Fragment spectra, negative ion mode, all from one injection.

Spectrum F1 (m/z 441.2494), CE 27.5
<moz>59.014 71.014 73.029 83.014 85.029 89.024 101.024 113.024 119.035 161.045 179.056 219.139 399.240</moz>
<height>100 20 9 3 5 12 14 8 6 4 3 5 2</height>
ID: Ion formula C23H37O8-; adduct and structure open.
Annotated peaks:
  m/z 219.139 C14H19O2-
  m/z 161.045 C6H9O5-
  m/z 119.035 C4H7O4-
  m/z 113.024 C5H5O3-
  m/z 101.024 C4H5O3-
  m/z 89.024 C3H5O3-
  m/z 85.029 C4H5O2-
  m/z 73.029 C3H5O2-
  m/z 71.014 C3H3O2-
  m/z 59.014 C2H3O2-

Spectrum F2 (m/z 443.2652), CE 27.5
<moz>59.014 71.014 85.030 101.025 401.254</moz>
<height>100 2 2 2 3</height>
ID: Ion formula C23H39O8-; adduct and structure open.
Annotated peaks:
  m/z 59.014 C2H3O2-

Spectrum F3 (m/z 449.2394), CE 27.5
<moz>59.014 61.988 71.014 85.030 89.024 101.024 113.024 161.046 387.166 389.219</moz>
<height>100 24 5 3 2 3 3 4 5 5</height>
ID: Ion formula C21H37O10-; adduct and structure open.
Annotated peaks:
  m/z 389.219 C19H33O8- loss of C2H4O2
  m/z 387.166 C18H27O9- loss of C3H10O
  m/z 161.046 C6H9O5-
  m/z 71.014 C3H3O2-
  m/z 59.014 C2H3O2-

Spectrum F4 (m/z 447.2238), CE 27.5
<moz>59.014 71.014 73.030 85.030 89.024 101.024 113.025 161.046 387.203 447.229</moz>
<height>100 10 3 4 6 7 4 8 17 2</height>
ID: Ion formula C21H35O10-; adduct and structure open. Likely class: Prenol lipids.
Annotated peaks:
  m/z 447.229 precursor
  m/z 387.203 C19H31O8- loss of C2H4O2
  m/z 161.046 C6H9O5-
  m/z 113.025 C5H5O3-
  m/z 101.024 C4H5O3-
  m/z 89.024 C3H5O3-
  m/z 85.030 C4H5O2-
  m/z 71.014 C3H3O2-
  m/z 59.014 C2H3O2-

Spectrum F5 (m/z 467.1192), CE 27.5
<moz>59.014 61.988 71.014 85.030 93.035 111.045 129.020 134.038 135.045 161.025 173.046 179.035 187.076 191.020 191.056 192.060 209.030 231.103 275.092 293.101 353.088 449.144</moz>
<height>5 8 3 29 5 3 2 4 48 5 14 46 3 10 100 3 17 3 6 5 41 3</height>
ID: C21H23O12-; most likely C21H24O12 as [M-H]-. No structure assigned.
Annotated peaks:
  m/z 353.088 C16H17O9- loss of C5H6O3
  m/z 275.092 C15H15O5- loss of C6H8O7
  m/z 209.030 C6H9O8-
  m/z 191.056 C7H11O6-
  m/z 191.020 C6H7O7-
  m/z 179.035 C9H7O4-
  m/z 173.046 C7H9O5-
  m/z 161.025 C9H5O3-
  m/z 135.045 C8H7O2-
  m/z 93.035 C6H5O-
  m/z 85.030 C4H5O2-
  m/z 59.014 C2H3O2-

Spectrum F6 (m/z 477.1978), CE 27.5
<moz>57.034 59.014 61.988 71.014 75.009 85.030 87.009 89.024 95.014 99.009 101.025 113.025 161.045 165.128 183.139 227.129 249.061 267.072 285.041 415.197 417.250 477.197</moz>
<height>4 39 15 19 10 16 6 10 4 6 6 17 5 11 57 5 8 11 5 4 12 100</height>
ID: Ion formula C21H33O12-; adduct and structure open.
Annotated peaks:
  m/z 477.197 precursor
  m/z 415.197 C20H31O9- loss of CH2O3
  m/z 267.072 C9H15O9-
  m/z 249.061 C9H13O8-
  m/z 227.129 C12H19O4-
  m/z 183.139 C11H19O2-
  m/z 165.128 C11H17O-
  m/z 161.045 C6H9O5-
  m/z 113.025 C5H5O3-
  m/z 101.025 C4H5O3-
  m/z 99.009 C4H3O3-
  m/z 95.014 C5H3O2-
  m/z 89.024 C3H5O3-
  m/z 87.009 C3H3O3-
  m/z 85.030 C4H5O2-
  m/z 75.009 C2H3O3-
  m/z 71.014 C3H3O2-
  m/z 59.014 C2H3O2-
  m/z 57.034 C3H5O-

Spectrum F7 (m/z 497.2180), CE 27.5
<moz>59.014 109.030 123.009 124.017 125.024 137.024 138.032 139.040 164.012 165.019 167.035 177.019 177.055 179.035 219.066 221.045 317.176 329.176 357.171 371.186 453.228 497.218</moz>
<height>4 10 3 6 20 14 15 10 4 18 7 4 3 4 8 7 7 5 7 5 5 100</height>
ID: C28H33O8-; most likely C28H34O8 as [M-H]-. No structure assigned.
Annotated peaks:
  m/z 497.218 precursor
  m/z 453.228 C27H33O6- loss of CO2
  m/z 357.171 C21H25O5- loss of C7H8O3
  m/z 329.176 C20H25O4- loss of C8H8O4
  m/z 317.176 C19H25O4- loss of C9H8O4
  m/z 221.045 C11H9O5-
  m/z 219.066 C12H11O4-
  m/z 179.035 C9H7O4-
  m/z 177.055 C10H9O3-
  m/z 177.019 C9H5O4-
  m/z 167.035 C8H7O4-
  m/z 165.019 C8H5O4-
  m/z 139.040 C7H7O3-
  m/z 138.032 C7H6O3-•
  m/z 137.024 C7H5O3-
  m/z 125.024 C6H5O3-
  m/z 124.017 C6H4O3-•
  m/z 109.030 C6H5O2-
  m/z 59.014 C2H3O2-

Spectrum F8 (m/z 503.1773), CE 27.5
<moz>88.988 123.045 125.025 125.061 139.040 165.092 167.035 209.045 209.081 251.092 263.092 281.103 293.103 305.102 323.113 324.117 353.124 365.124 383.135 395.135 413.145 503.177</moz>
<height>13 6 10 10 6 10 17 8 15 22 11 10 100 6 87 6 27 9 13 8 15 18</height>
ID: C22H31O13-; most likely C22H32O13 as [M-H]-. No structure assigned. Likely class: Organooxygen compounds.
Annotated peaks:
  m/z 503.177 precursor
  m/z 395.135 C19H23O9- loss of C3H8O4
  m/z 383.135 C18H23O9- loss of C4H8O4
  m/z 365.124 C18H21O8- loss of C4H10O5
  m/z 353.124 C17H21O8- loss of C5H10O5
  m/z 323.113 C16H19O7- loss of C6H12O6
  m/z 293.103 C15H17O6-
  m/z 281.103 C14H17O6-
  m/z 263.092 C14H15O5-
  m/z 251.092 C13H15O5-
  m/z 209.081 C11H13O4-
  m/z 209.045 C10H9O5-
  m/z 167.035 C8H7O4-
  m/z 165.092 C10H13O2-
  m/z 139.040 C7H7O3-
  m/z 125.061 C7H9O2-
  m/z 125.025 C6H5O3-
  m/z 123.045 C7H7O2-
  m/z 88.988 C2HO4-

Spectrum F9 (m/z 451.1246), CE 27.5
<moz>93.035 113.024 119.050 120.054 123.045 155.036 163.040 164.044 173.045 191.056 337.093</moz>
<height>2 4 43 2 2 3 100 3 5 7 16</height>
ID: C21H23O11-; most likely C21H24O11 as [M-H]-. No structure assigned.
Annotated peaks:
  m/z 337.093 C16H17O8- loss of C5H6O3
  m/z 191.056 C7H11O6-
  m/z 173.045 C7H9O5-
  m/z 163.040 C9H7O3-
  m/z 119.050 C8H7O-

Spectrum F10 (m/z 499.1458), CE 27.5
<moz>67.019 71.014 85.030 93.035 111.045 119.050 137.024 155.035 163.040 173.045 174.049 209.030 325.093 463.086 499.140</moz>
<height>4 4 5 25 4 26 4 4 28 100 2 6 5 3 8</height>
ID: C22H27O13-; most likely C22H28O13 as [M-H]-. No structure assigned. Likely class: Organooxygen compounds.
Annotated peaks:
  m/z 325.093 C15H17O8- loss of C7H10O5
  m/z 209.030 C6H9O8-
  m/z 173.045 C7H9O5-
  m/z 163.040 C9H7O3-
  m/z 119.050 C8H7O-
  m/z 93.035 C6H5O-
  m/z 85.030 C4H5O2-
  m/z 67.019 C4H3O-

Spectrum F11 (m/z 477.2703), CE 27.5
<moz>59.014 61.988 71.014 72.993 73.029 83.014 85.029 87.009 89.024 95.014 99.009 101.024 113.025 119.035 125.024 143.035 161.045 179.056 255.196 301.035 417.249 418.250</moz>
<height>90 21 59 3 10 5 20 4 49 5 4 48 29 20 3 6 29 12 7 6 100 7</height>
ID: Level 3: related to the [M+CH3COO]- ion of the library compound, CC(O)C=CC1C(C)C(OC2OC(CO)C(O)C(O)C2O)C(O)CC1(C)C, with +C2H4 (+28.0313 Da). 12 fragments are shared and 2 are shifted. Ion C23H41O10-, neutral C21H38O8. The scaffold is a hypothesis. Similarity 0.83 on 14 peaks.
Annotated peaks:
  m/z 417.249 C21H37O8- loss of C2H4O2
  m/z 161.045 C6H9O5-
  m/z 143.035 C6H7O4-
  m/z 113.025 C5H5O3-
  m/z 101.024 C4H5O3-
  m/z 99.009 C4H3O3-
  m/z 89.024 C3H5O3-
  m/z 85.029 C4H5O2-
  m/z 83.014 C4H3O2-
  m/z 73.029 C3H5O2-
  m/z 71.014 C3H3O2-
  m/z 59.014 C2H3O2-

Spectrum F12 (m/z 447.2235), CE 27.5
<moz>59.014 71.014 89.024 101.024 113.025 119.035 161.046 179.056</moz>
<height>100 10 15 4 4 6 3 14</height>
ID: Ion formula C21H35O10-; adduct and structure open. Likely class: Prenol lipids.
Annotated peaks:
  m/z 179.056 C6H11O6-
  m/z 119.035 C4H7O4-
  m/z 101.024 C4H5O3-
  m/z 89.024 C3H5O3-
  m/z 71.014 C3H3O2-
  m/z 59.014 C2H3O2-

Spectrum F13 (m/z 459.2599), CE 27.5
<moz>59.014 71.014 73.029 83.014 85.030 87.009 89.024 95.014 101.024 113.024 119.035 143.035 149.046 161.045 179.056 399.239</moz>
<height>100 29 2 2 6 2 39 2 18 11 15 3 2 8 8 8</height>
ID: C23H39O9-; most likely C23H40O9 as [M-H]-. No structure assigned.
Annotated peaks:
  m/z 399.239 C21H35O7- loss of C2H4O2
  m/z 179.056 C6H11O6-
  m/z 161.045 C6H9O5-
  m/z 119.035 C4H7O4-
  m/z 113.024 C5H5O3-
  m/z 101.024 C4H5O3-
  m/z 89.024 C3H5O3-
  m/z 85.030 C4H5O2-
  m/z 71.014 C3H3O2-
  m/z 59.014 C2H3O2-

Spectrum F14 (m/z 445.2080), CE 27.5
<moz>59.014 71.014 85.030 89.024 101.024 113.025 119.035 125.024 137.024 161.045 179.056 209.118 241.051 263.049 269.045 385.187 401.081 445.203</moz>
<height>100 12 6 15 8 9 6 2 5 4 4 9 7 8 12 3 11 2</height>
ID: C21H33O10-; most likely C21H34O10 as [M-H]-. No structure assigned.
Annotated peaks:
  m/z 241.051 C14H9O4-
  m/z 209.118 C12H17O3-
  m/z 137.024 C7H5O3-
  m/z 119.035 C4H7O4-
  m/z 113.025 C5H5O3-
  m/z 101.024 C4H5O3-
  m/z 89.024 C3H5O3-
  m/z 85.030 C4H5O2-
  m/z 71.014 C3H3O2-
  m/z 59.014 C2H3O2-

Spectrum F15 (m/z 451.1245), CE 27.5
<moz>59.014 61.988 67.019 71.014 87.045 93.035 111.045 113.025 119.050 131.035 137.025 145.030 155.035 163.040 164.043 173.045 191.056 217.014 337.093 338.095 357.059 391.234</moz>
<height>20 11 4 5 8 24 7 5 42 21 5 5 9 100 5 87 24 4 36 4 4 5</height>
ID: Ion formula C21H23O11-; adduct and structure open.
Annotated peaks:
  m/z 337.093 C16H17O8- loss of C5H6O3
  m/z 191.056 C7H11O6-
  m/z 173.045 C7H9O5-
  m/z 163.040 C9H7O3-
  m/z 155.035 C7H7O4-
  m/z 145.030 C9H5O2-
  m/z 137.025 C7H5O3-
  m/z 131.035 C5H7O4-
  m/z 119.050 C8H7O-
  m/z 113.025 C5H5O3-
  m/z 111.045 C6H7O2-
  m/z 93.035 C6H5O-
  m/z 87.045 C4H7O2-
  m/z 71.014 C3H3O2-
  m/z 59.014 C2H3O2-

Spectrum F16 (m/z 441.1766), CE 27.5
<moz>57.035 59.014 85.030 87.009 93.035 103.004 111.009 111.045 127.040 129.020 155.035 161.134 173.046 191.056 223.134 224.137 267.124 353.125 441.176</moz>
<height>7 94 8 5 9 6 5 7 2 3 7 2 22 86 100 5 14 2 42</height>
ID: C21H29O10-; most likely C21H30O10 as [M-H]-. No structure assigned.
Annotated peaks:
  m/z 441.176 precursor
  m/z 267.124 C14H19O5- loss of C7H10O5
  m/z 223.134 C13H19O3-
  m/z 191.056 C7H11O6-
  m/z 173.046 C7H9O5-
  m/z 155.035 C7H7O4-
  m/z 111.045 C6H7O2-
  m/z 111.009 C5H3O3-
  m/z 103.004 C3H3O4-
  m/z 93.035 C6H5O-
  m/z 87.009 C3H3O3-
  m/z 85.030 C4H5O2-
  m/z 59.014 C2H3O2-
  m/z 57.035 C3H5O-

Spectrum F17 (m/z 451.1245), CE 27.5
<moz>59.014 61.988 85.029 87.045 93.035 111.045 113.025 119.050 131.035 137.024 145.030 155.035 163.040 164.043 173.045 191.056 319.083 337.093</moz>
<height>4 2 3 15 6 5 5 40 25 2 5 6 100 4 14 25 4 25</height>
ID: C21H23O11-; most likely C21H24O11 as [M-H]-. No structure assigned.
Annotated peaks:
  m/z 337.093 C16H17O8- loss of C5H6O3
  m/z 191.056 C7H11O6-
  m/z 173.045 C7H9O5-
  m/z 163.040 C9H7O3-
  m/z 155.035 C7H7O4-
  m/z 145.030 C9H5O2-
  m/z 131.035 C5H7O4-
  m/z 119.050 C8H7O-
  m/z 113.025 C5H5O3-
  m/z 111.045 C6H7O2-
  m/z 93.035 C6H5O-
  m/z 87.045 C4H7O2-

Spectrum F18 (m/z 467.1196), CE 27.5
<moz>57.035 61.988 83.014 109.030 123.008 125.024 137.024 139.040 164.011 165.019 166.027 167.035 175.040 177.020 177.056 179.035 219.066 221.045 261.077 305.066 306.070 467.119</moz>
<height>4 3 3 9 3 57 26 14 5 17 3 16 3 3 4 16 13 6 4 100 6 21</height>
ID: C21H23O12-; most likely C21H24O12 as [M-H]-. No structure assigned. Likely class: Flavonoids.
Annotated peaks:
  m/z 467.119 precursor
  m/z 305.066 C15H13O7- loss of C6H10O5
  m/z 221.045 C11H9O5-
  m/z 219.066 C12H11O4-
  m/z 179.035 C9H7O4-
  m/z 167.035 C8H7O4-
  m/z 165.019 C8H5O4-
  m/z 139.040 C7H7O3-
  m/z 137.024 C7H5O3-
  m/z 125.024 C6H5O3-
  m/z 109.030 C6H5O2-

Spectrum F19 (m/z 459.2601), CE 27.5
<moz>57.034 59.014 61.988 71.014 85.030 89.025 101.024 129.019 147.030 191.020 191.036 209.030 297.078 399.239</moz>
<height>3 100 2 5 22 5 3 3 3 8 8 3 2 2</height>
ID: Ion formula C23H39O9-; adduct and structure open.
Annotated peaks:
  m/z 191.036 C10H7O4-
  m/z 191.020 C6H7O7-
  m/z 89.025 C3H5O3-
  m/z 85.030 C4H5O2-
  m/z 71.014 C3H3O2-
  m/z 59.014 C2H3O2-

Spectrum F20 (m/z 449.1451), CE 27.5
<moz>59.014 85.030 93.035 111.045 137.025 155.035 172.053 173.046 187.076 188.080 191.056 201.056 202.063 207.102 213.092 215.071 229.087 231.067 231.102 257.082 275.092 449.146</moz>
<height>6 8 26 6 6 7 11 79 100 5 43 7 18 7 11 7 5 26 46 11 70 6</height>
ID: C22H25O10-; most likely C22H26O10 as [M-H]-. No structure assigned. Likely class: Organooxygen compounds.
Annotated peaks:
  m/z 449.146 precursor
  m/z 275.092 C15H15O5- loss of C7H10O5
  m/z 257.082 C15H13O4- loss of C7H12O6
  m/z 231.102 C14H15O3-
  m/z 231.067 C13H11O4-
  m/z 229.087 C14H13O3-
  m/z 213.092 C14H13O2-
  m/z 207.102 C12H15O3-
  m/z 202.063 C12H10O3-•
  m/z 201.056 C12H9O3-
  m/z 191.056 C7H11O6-
  m/z 187.076 C12H11O2-
  m/z 173.046 C7H9O5-
  m/z 172.053 C11H8O2-•
  m/z 155.035 C7H7O4-
  m/z 137.025 C7H5O3-
  m/z 111.045 C6H7O2-
  m/z 93.035 C6H5O-
  m/z 85.030 C4H5O2-
  m/z 59.014 C2H3O2-

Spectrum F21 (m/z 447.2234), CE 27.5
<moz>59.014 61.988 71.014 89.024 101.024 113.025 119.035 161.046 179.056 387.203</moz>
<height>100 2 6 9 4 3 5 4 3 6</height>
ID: Ion formula C21H35O10-; adduct and structure open. Likely class: Prenol lipids.
Annotated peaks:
  m/z 387.203 C19H31O8- loss of C2H4O2
  m/z 119.035 C4H7O4-
  m/z 101.024 C4H5O3-
  m/z 89.024 C3H5O3-
  m/z 71.014 C3H3O2-
  m/z 59.014 C2H3O2-

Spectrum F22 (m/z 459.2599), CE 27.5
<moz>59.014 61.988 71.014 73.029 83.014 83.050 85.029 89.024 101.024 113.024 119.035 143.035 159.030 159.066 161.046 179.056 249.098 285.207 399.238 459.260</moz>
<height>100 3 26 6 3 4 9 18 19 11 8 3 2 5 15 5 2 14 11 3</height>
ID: Ion formula C23H39O9-; adduct and structure open.
Annotated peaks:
  m/z 459.260 precursor
  m/z 399.238 C21H35O7- loss of C2H4O2
  m/z 285.207 C16H29O4- loss of C7H10O5
  m/z 179.056 C6H11O6-
  m/z 161.046 C6H9O5-
  m/z 159.066 C7H11O4-
  m/z 119.035 C4H7O4-
  m/z 113.024 C5H5O3-
  m/z 101.024 C4H5O3-
  m/z 89.024 C3H5O3-
  m/z 85.029 C4H5O2-
  m/z 83.050 C5H7O-
  m/z 73.029 C3H5O2-
  m/z 71.014 C3H3O2-
  m/z 59.014 C2H3O2-

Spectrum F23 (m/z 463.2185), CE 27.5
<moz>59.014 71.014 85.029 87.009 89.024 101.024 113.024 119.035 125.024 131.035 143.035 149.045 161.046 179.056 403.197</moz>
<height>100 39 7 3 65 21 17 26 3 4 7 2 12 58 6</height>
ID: Ion formula C21H35O11-; adduct and structure open. Likely class: Prenol lipids.
Annotated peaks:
  m/z 179.056 C6H11O6-
  m/z 161.046 C6H9O5-
  m/z 143.035 C6H7O4-
  m/z 119.035 C4H7O4-
  m/z 113.024 C5H5O3-
  m/z 101.024 C4H5O3-
  m/z 89.024 C3H5O3-
  m/z 85.029 C4H5O2-
  m/z 71.014 C3H3O2-
  m/z 59.014 C2H3O2-

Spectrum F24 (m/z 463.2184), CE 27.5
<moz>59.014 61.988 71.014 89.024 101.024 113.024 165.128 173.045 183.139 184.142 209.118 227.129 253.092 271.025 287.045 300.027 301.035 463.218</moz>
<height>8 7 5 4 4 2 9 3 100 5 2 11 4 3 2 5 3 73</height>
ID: C21H35O11-; most likely C21H36O11 as [M-H]-. No structure assigned.
Annotated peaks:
  m/z 463.218 precursor
  m/z 227.129 C12H19O4-
  m/z 183.139 C11H19O2-
  m/z 165.128 C11H17O-
  m/z 71.014 C3H3O2-
  m/z 59.014 C2H3O2-

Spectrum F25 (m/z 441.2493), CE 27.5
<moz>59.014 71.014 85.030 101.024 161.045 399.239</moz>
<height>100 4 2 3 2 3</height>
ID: C23H37O8-; most likely C23H38O8 as [M-H]-. No structure assigned.
Annotated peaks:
  m/z 71.014 C3H3O2-
  m/z 59.014 C2H3O2-

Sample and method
Study organism: Biancaea decapetala
Mass spectrometer: Q Exactive
Dataset: Reference metabolome of Biancaea decapetala, several tissues, redundant spectra removed
